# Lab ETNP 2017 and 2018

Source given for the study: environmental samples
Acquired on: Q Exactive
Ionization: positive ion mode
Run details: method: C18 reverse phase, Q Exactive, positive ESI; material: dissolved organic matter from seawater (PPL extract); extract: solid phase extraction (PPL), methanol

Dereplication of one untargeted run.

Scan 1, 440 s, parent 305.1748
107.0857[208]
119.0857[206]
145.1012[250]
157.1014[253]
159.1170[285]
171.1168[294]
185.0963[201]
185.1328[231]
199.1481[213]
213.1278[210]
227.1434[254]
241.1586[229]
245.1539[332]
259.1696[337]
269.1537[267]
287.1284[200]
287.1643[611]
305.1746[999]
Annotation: Fragments: 287.1643 C18H23O3+, 259.1696 C17H23O2+. Ion formula C18H25O4+; adduct and structure open.

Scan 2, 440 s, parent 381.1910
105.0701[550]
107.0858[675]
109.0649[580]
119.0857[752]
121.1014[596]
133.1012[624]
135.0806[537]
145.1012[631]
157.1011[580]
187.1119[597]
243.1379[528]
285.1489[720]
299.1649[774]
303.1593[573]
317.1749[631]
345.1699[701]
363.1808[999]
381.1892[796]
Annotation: Peaks explained: 363.1808 C20H27O6+, 299.1649 C19H23O3+. Likely formula C20H28O7 ([M+H]+, ion C20H29O7+).

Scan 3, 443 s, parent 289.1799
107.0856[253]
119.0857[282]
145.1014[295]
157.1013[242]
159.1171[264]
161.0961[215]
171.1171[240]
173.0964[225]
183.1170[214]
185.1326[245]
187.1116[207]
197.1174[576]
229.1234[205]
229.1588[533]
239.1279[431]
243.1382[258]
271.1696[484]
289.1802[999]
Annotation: Main product ions: 271.1696 C18H23O2+, 229.1588 C16H21O+, 197.1174 C11H17O3+. Ion formula C18H25O3+; adduct and structure open.

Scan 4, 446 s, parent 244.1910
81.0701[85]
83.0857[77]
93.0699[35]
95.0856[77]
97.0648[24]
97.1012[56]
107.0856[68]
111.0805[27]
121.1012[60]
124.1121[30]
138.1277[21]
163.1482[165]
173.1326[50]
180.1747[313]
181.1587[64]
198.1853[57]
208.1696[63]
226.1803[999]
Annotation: Peaks explained: 226.1803 C13H24NO2+, 180.1747 C12H22N+. Likely formula C13H25NO3 ([M+H]+, ion C13H26NO3+). Likely class: Fatty Acyls.
Possible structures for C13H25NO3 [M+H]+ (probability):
- 13-amino-13-oxotridecanoic acid, NC(=O)CCCCCCCCCCCC(=O)O (in silico): 0.21
- other: 0.79

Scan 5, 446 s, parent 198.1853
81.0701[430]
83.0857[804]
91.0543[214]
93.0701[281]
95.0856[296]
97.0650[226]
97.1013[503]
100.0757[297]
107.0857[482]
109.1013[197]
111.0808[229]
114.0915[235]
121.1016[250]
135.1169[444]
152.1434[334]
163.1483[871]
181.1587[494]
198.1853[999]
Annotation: Fragment formulas: 181.1587 C12H21O+, 163.1483 C12H19+, 97.1013 C7H13+, 83.0857 C6H11+. Ion formula C12H24NO+; adduct and structure open.

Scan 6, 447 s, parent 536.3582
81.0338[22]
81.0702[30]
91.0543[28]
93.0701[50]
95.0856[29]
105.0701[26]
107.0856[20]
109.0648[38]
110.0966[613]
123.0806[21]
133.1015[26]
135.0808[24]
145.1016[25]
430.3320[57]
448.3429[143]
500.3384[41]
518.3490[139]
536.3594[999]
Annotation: Assigned ions: 518.3490 C30H48NO6+, 448.3429 C27H46NO4+, 430.3320 C27H44NO3+, 110.0966 C7H12N+. Ion formula C30H50NO7+; adduct and structure open.

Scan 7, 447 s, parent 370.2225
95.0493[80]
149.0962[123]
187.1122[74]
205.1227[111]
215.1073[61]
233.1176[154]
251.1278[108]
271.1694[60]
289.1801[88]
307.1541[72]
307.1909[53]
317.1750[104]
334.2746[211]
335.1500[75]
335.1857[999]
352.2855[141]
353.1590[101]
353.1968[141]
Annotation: Fragment formulas: 353.1968 C19H29O6+, 335.1857 C19H27O5+, 317.1750 C19H25O4+, 251.1278 C14H19O4+, 205.1227 C13H17O2+, 149.0962 C10H13O+. Likely formula C19H28O6 ([M+NH4]+, ion C19H32NO6+).

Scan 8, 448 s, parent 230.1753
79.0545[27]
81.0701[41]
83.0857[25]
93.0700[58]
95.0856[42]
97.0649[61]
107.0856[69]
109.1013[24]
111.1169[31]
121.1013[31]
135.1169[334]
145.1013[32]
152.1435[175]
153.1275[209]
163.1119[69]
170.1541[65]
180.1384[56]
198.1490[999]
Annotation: Likely formula C12H23NO3 ([M+H]+, ion C12H24NO3+). Likely class: Fatty Acyls.

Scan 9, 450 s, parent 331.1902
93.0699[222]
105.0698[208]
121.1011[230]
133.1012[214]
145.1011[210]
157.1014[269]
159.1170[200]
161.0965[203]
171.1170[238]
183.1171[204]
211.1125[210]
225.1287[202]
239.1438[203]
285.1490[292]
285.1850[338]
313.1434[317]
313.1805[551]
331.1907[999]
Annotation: Peaks explained: 313.1805 C20H25O3+, 285.1850 C19H25O2+. Ion formula C20H27O4+; adduct and structure open.

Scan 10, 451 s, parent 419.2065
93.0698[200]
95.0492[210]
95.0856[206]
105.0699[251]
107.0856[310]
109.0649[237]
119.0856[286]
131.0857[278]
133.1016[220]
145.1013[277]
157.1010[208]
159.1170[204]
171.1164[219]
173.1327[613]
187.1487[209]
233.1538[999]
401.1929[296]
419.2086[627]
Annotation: Fragments: 233.1538 C15H21O2+, 173.1327 C13H17+, 119.0856 C9H11+, 107.0856 C8H11+. Likely formula C23H30O7 ([M+H]+, ion C23H31O7+).

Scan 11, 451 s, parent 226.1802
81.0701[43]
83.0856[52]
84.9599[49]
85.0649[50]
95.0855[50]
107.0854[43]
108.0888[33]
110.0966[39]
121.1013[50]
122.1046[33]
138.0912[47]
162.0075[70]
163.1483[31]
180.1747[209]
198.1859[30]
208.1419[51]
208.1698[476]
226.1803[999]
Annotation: Main product ions: 208.1698 C13H22NO+, 180.1747 C12H22N+, 83.0856 C6H11+. Ion formula C13H24NO2+; adduct and structure open.

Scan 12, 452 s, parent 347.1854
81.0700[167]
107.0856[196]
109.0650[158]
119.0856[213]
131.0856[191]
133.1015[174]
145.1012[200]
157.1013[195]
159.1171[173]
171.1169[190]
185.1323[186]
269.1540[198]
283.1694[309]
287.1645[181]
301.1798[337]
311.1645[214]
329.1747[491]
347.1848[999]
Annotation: Fragment formulas: 329.1747 C20H25O4+, 301.1798 C19H25O3+, 283.1694 C19H23O2+. Ion formula C20H27O5+; adduct and structure open.

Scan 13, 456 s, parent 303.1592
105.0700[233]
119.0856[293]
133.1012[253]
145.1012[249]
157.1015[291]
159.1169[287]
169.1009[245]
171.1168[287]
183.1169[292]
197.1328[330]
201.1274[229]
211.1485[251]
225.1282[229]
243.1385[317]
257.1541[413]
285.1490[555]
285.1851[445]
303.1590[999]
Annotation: Fragments: 285.1490 C18H21O3+, 257.1541 C17H21O2+, 243.1385 C16H19O2+, 197.1328 C15H17+. Ion formula C18H23O4+; adduct and structure open.

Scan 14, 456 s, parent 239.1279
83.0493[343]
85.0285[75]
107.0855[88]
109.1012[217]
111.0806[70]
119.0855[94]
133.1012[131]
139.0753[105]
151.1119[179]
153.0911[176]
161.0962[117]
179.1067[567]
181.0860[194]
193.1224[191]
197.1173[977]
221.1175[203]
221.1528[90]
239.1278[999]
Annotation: Peaks explained: 197.1173 C11H17O3+, 179.1067 C11H15O2+, 83.0493 C5H7O+. Likely formula C13H18O4 ([M+H]+, ion C13H19O4+).

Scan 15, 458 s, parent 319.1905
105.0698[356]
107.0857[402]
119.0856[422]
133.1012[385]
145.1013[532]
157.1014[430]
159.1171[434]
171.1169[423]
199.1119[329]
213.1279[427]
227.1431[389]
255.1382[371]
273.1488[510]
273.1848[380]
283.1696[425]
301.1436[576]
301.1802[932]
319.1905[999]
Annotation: Fragments: 301.1802 C19H25O3+, 273.1488 C17H21O3+. Ion formula C19H27O4+; adduct and structure open.

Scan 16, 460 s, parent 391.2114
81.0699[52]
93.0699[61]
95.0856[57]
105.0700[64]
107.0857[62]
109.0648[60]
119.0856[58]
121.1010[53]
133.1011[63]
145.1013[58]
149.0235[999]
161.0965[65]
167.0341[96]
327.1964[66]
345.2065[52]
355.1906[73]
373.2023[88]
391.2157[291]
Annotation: Fragment formulas: 167.0341 C8H7O4+, 149.0235 C8H5O3+. Ion formula C22H31O6+; adduct and structure open.

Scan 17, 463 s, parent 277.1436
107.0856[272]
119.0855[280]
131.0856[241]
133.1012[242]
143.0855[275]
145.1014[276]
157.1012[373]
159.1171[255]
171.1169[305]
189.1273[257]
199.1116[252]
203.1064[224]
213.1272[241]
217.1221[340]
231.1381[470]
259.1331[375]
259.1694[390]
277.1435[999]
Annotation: Fragment formulas: 259.1331 C16H19O3+, 231.1381 C15H19O2+. Ion formula C16H21O4+; adduct and structure open.

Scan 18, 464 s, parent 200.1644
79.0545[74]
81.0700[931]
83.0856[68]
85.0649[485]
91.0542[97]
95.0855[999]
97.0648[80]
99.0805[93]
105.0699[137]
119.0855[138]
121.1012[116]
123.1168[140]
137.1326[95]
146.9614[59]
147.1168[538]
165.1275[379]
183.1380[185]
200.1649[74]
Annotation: Fragment formulas: 147.1168 C11H15+, 95.0855 C7H11+, 81.0700 C6H9+. Ion formula C11H22NO2+; adduct and structure open.

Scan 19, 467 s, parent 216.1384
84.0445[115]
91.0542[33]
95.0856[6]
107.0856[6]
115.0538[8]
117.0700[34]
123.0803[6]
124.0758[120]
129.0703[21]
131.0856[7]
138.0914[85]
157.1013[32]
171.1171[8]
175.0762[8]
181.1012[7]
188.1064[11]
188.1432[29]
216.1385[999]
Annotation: Main product ions: 138.0914 C8H12NO+, 124.0758 C7H10NO+, 117.0700 C9H9+, 84.0445 C4H6NO+. Ion formula C14H18NO+; adduct and structure open.

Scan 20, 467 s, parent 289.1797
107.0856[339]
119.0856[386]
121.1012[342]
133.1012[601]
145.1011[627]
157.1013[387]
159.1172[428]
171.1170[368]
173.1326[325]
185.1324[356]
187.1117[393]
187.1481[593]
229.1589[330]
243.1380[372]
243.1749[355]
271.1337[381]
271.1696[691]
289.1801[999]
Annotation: Main product ions: 271.1696 C18H23O2+, 187.1481 C14H19+, 159.1172 C12H15+. Ion formula C18H25O3+; adduct and structure open.

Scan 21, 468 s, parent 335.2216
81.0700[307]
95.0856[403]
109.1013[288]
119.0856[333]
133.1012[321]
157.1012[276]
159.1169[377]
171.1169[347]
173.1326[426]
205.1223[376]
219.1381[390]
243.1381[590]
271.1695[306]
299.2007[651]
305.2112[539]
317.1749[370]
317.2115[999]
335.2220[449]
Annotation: Fragment formulas: 317.2115 C20H29O3+, 299.2007 C20H27O2+. Likely formula C20H30O4 ([M+H]+, ion C20H31O4+).

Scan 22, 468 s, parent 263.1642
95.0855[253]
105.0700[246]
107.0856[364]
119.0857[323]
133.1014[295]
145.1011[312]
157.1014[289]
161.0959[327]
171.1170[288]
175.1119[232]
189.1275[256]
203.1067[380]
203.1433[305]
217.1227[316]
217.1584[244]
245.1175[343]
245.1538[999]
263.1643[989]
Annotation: Fragments: 245.1538 C16H21O2+, 203.1067 C13H15O2+. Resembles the [M+H]+ spectrum of Damsin (C=C1C(=O)OC2C1CCC(C)C1CCC(=O)C12C, m/z 249.1485); the precursor differs by +CH2. (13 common, 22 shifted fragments) Ion C16H23O3+, neutral C16H22O3. Treat the relationship as a lead only.

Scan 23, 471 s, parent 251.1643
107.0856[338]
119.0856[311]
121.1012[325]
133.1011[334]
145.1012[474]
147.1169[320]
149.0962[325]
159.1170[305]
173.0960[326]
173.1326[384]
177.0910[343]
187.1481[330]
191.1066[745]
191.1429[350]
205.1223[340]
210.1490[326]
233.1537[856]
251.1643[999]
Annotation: Fragment formulas: 233.1537 C15H21O2+, 191.1066 C12H15O2+, 173.1326 C13H17+. Likely formula C15H22O3 ([M+H]+, ion C15H23O3+).

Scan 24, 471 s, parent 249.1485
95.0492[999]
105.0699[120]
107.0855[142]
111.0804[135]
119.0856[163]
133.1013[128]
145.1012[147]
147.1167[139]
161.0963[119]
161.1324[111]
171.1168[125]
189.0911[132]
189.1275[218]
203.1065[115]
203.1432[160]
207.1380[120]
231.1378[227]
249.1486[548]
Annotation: Assigned ions: 231.1378 C15H19O2+, 189.1275 C13H17O+, 119.0856 C9H11+, 95.0492 C6H7O+. Ion formula C15H21O3+; adduct and structure open.

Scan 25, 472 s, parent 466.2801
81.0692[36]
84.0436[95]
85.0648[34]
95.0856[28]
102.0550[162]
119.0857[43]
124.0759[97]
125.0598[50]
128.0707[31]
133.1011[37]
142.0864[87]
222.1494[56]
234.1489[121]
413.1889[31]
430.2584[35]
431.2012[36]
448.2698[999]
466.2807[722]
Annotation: Peaks explained: 448.2698 C25H38NO6+, 234.1489 C14H20NO2+, 142.0864 C7H12NO2+, 124.0759 C7H10NO+, 102.0550 C4H8NO2+, 84.0436 C4H6NO+. Ion formula C25H40NO7+; adduct and structure open.

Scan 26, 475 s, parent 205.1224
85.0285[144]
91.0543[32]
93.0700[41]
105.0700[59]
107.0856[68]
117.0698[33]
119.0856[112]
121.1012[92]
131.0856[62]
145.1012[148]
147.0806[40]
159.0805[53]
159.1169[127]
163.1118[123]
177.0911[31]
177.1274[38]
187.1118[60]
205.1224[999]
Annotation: Main product ions: 163.1118 C11H15O+, 159.1169 C12H15+, 119.0856 C9H11+, 85.0285 C4H5O2+. Ion formula C13H17O2+; adduct and structure open.

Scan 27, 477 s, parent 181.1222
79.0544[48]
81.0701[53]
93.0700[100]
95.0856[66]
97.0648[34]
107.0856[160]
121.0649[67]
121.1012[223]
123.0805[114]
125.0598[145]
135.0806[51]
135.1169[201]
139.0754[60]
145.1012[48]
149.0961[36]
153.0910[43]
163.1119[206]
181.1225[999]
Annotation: The precursor loses H2O (water) to 163.1119, CH2O2 (formic acid (or H2O + CO)) to 135.1169. Tentative: Dihydroactinidiolide (C11H16O2, [M+H]+), CC1(C)CCCC2(C)OC(=O)C=C12, or a close isomer. (Organoheterocyclic compounds > Benzofurans)

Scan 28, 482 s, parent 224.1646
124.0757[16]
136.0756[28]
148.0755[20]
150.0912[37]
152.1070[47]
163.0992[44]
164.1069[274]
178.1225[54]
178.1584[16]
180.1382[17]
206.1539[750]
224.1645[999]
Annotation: Ion formula C13H22NO2+; adduct and structure open.

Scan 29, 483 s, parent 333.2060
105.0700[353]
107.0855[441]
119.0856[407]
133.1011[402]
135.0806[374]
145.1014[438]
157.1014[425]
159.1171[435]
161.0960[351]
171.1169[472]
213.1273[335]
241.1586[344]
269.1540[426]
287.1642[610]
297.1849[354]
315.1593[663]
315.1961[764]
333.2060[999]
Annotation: Assigned ions: 315.1961 C20H27O3+, 287.1642 C18H23O3+, 171.1169 C13H15+. Ion formula C20H29O4+; adduct and structure open.
